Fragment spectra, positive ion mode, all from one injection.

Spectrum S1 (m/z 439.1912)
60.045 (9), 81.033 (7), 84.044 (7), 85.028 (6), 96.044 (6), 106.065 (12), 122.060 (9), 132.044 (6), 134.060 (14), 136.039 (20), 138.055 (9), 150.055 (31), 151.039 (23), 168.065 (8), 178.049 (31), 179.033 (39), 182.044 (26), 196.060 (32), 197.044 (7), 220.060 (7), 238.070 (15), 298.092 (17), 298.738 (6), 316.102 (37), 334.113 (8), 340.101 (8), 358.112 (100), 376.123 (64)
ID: Ion C17H31N2O11+, likely [M+NH4]+ of C17H27NO11; structure open. Retention 198 s.
Annotated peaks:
  376.123 = C15H22NO10+ (loss of C2H9NO)
  358.112 = C15H20NO9+ (loss of C2H11NO2)
  340.101 = C15H18NO8+ (loss of C2H13NO3)
  334.113 = C13H20NO9+
  238.070 = C11H12NO5+
  220.060 = C11H10NO4+
  197.044 = C9H9O5+
  196.060 = C9H10NO4+
  182.044 = C8H8NO4+
  179.033 = C9H7O4+
  178.049 = C9H8NO3+
  168.065 = C8H10NO3+
  151.039 = C8H7O3+
  150.055 = C8H8NO2+
  138.055 = C7H8NO2+
  136.039 = C7H6NO2+
  134.060 = C8H8NO+
  132.044 = C8H6NO+
  122.060 = C7H8NO+
  106.065 = C7H8N+
  96.044 = C5H6NO+
  85.028 = C4H5O2+
  84.044 = C4H6NO+
  81.033 = C5H5O+
  60.045 = C2H6NO+

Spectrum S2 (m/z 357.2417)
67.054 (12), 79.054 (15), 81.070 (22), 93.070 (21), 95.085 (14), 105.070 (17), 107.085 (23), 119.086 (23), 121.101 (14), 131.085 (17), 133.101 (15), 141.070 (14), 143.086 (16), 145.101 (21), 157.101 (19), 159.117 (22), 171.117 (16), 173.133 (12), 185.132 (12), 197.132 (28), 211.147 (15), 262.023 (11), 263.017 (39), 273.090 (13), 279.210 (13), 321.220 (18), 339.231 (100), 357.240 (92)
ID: Ion formula C23H33O3+; adduct and structure open. Retention 285 s.
Annotated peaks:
  357.240 = C23H33O3+ (precursor)
  339.231 = C23H31O2+ (loss of H2O)
  321.220 = C23H29O+ (loss of 2 H2O)
  279.210 = C21H27+ (loss of C2H6O3)
  211.147 = C16H19+
  197.132 = C15H17+
  185.132 = C14H17+
  173.133 = C13H17+
  171.117 = C13H15+
  159.117 = C12H15+
  157.101 = C12H13+
  145.101 = C11H13+
  143.086 = C11H11+
  141.070 = C11H9+
  133.101 = C10H13+
  131.085 = C10H11+
  121.101 = C9H13+
  119.086 = C9H11+
  107.085 = C8H11+
  105.070 = C8H9+
  95.085 = C7H11+
  93.070 = C7H9+
  81.070 = C6H9+
  79.054 = C6H7+
  67.054 = C5H7+

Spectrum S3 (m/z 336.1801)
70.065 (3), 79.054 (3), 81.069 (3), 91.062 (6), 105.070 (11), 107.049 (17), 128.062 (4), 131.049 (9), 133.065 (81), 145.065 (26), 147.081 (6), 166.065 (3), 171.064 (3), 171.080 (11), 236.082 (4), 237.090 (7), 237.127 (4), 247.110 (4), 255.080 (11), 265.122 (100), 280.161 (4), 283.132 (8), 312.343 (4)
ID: Ion C18H26NO5+, likely [M+NH4]+ of C18H22O5; structure open. Retention 238 s.
Annotated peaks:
  283.132 = C18H19O3+ (loss of 2 H2O + NH3)
  265.122 = C18H17O2+ (loss of H9NO3)
  237.127 = C17H17O+ (loss of CH9NO4)
  237.090 = C16H13O2+ (loss of C2H13NO3)
  171.080 = C12H11O+
  147.081 = C10H11O+
  145.065 = C10H9O+
  133.065 = C9H9O+
  131.049 = C9H7O+
  107.049 = C7H7O+
  105.070 = C8H9+

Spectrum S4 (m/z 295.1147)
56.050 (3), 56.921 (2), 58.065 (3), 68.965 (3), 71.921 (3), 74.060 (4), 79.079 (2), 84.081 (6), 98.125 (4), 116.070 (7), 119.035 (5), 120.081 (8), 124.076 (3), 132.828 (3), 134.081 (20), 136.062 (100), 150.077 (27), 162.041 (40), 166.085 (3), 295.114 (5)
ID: Ion C11H15N6O4+, likely [M+H]+ of C11H14N6O4; structure open. Retention 205 s.
Annotated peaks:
  295.114 = C11H15N6O4+ (precursor)
  162.041 = C6H4N5O+
  150.077 = C6H8N5+
  136.062 = C5H6N5+
  134.081 = C5H12NO3+
  120.081 = C8H10N+
  119.035 = C5H3N4+
  116.070 = C5H10NO2+
  84.081 = C5H10N+
  74.060 = C3H8NO+
Possible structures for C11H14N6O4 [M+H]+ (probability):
  0.21 COC(=O)C(NC(=O)Nc1ncnc2nc[nH]c12)C(C)O (in silico)
  0.79 something else

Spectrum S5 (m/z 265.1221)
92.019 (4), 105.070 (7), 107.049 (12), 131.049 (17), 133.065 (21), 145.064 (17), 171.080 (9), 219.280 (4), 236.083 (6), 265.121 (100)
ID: Ion formula C18H17O2+; adduct and structure open. Retention 239 s.
Annotated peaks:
  265.121 = C18H17O2+ (precursor)
  236.083 = C16H12O2+•
  171.080 = C12H11O+ (loss of C6H6O)
  145.064 = C10H9O+
  133.065 = C9H9O+
  131.049 = C9H7O+
  107.049 = C7H7O+
  105.070 = C8H9+

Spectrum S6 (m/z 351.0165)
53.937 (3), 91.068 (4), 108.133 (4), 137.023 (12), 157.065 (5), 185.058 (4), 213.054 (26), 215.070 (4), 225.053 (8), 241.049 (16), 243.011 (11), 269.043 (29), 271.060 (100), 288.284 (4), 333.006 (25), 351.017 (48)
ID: Ion formula C15H11O8S+; adduct and structure open. Retention 230 s.
Annotated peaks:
  351.017 = C15H11O8S+ (precursor)
  333.006 = C15H9O7S+ (loss of H2O)
  271.060 = C15H11O5+ (loss of SO3)
  269.043 = C15H9O5+ (loss of H2O3S)
  243.011 = C13H7O3S+
  241.049 = C14H9O4+
  215.070 = C13H11O3+
  213.054 = C13H9O3+
  157.065 = C11H9O+
  137.023 = C7H5O3+

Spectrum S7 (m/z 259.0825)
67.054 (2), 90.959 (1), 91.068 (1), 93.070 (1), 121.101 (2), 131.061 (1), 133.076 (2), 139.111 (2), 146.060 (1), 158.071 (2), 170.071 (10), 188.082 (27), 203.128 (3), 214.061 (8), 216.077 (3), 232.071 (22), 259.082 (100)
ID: Ion C12H11N4O3+, likely [M+H]+ of C12H10N4O3; structure open. Class: Pteridines and derivatives. Retention 213 s.
Annotated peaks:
  259.082 = C12H11N4O3+ (precursor)
  232.071 = C11H10N3O3+ (loss of HCN)
  216.077 = C11H10N3O2+ (loss of HNCO)
  214.061 = C11H8N3O2+ (loss of CH3NO)
  188.082 = C10H10N3O+ (loss of C2HNO2)
  170.071 = C10H8N3+ (loss of C2H3NO3)
  158.071 = C9H8N3+
  146.060 = C9H8NO+
  133.076 = C8H9N2+
  131.061 = C8H7N2+
  67.054 = C5H7+
Possible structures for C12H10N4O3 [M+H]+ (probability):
  0.09 8-methoxy-7-methyl-1H-benzo[g]pteridine-2,4-dione, COc1cc2nc3[nH]c(=O)[nH]c(=O)c3nc2cc1C
  0.07 11-hydroxylumichrome, Cc1cc2nc3[nH]c(=O)[nH]c(=O)c3nc2cc1CO
  0.84 something else

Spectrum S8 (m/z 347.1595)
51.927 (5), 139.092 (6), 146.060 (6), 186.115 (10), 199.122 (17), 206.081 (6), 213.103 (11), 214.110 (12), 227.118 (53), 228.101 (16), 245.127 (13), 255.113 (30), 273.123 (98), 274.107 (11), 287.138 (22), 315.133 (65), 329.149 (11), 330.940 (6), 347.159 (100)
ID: Ion C18H23N2O5+, likely [M+H]+ of C18H22N2O5; structure open. Retention 237 s.
Annotated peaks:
  347.159 = C18H23N2O5+ (precursor)
  329.149 = C18H21N2O4+ (loss of H2O)
  315.133 = C17H19N2O4+ (loss of CH4O)
  287.138 = C16H19N2O3+ (loss of C2H4O2)
  274.107 = C15H16NO4+ (loss of C3H7NO)
  273.123 = C15H17N2O3+ (loss of C3H6O2)
  255.113 = C15H15N2O2+ (loss of C3H8O3)
  228.101 = C14H14NO2+
  227.118 = C14H15N2O+
  214.110 = C13H14N2O+•
  213.103 = C13H13N2O+
  206.081 = C11H12NO3+
  199.122 = C13H15N2+
  186.115 = C12H14N2+•
  146.060 = C9H8NO+

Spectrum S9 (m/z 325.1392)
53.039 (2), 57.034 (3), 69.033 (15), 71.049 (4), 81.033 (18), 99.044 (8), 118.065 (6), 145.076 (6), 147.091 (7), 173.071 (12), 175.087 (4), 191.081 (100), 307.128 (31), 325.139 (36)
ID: Ion formula C15H21N2O6+; adduct and structure open. Class: Diazanaphthalenes. Retention 224 s.
Annotated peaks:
  325.139 = C15H21N2O6+ (precursor)
  307.128 = C15H19N2O5+ (loss of H2O)
  191.081 = C10H11N2O2+
  175.087 = C10H11N2O+
  173.071 = C10H9N2O+
  147.091 = C9H11N2+
  145.076 = C9H9N2+
  118.065 = C8H8N+
  99.044 = C5H7O2+
  81.033 = C5H5O+
  71.049 = C4H7O+
  69.033 = C4H5O+

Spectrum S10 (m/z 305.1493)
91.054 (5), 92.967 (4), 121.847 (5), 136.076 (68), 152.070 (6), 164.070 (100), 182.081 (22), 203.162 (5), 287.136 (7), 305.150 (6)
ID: Ion formula C16H21N2O4+; adduct and structure open. Class: Pyridines and derivatives. Retention 255 s.
Annotated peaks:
  305.150 = C16H21N2O4+ (precursor)
  182.081 = C9H12NO3+
  164.070 = C9H10NO2+
  152.070 = C8H10NO2+
  136.076 = C8H10NO+
  91.054 = C7H7+

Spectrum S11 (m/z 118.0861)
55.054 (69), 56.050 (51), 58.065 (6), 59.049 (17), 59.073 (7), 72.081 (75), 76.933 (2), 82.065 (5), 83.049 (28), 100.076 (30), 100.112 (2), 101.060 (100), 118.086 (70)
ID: Ion formula C5H12NO2+; adduct and structure open. Class: Fatty Acyls. Retention 65 s.
Annotated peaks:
  118.086 = C5H12NO2+ (precursor)
  101.060 = C5H9O2+ (loss of NH3)
  100.076 = C5H10NO+ (loss of H2O)
  83.049 = C5H7O+ (loss of H2O + NH3)
  82.065 = C5H8N+ (loss of 2 H2O)
  72.081 = C4H10N+ (loss of CH2O2)
  59.049 = C3H7O+ (loss of C2H5NO)
  58.065 = C3H8N+ (loss of C2H4O2)
  56.050 = C3H6N+ (loss of C2H6O2)
  55.054 = C4H7+ (loss of CH5NO2)

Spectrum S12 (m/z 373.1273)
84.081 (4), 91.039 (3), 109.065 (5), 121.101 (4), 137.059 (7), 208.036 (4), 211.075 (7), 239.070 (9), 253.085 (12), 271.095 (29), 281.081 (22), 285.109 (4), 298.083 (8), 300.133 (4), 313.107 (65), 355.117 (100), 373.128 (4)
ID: Ion formula C20H21O7+; adduct and structure open. Retention 280 s.
Annotated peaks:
  373.128 = C20H21O7+ (precursor)
  355.117 = C20H19O6+ (loss of H2O)
  313.107 = C18H17O5+ (loss of C2H4O2)
  281.081 = C17H13O4+ (loss of C3H8O3)
  271.095 = C16H15O4+
  253.085 = C16H13O3+
  239.070 = C15H11O3+
  211.075 = C14H11O2+
  137.059 = C8H9O2+
  121.101 = C9H13+
  109.065 = C7H9O+

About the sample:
Species: Mus musculus
Acquired on: Q Exactive
Study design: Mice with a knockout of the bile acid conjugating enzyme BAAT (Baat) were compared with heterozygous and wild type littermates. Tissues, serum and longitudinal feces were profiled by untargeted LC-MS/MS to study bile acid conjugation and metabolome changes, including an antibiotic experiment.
Material: feces
Extract: 70% methanol
Genotype: Baat knockout
Data set: BAAT knockout mouse metabolome
Repository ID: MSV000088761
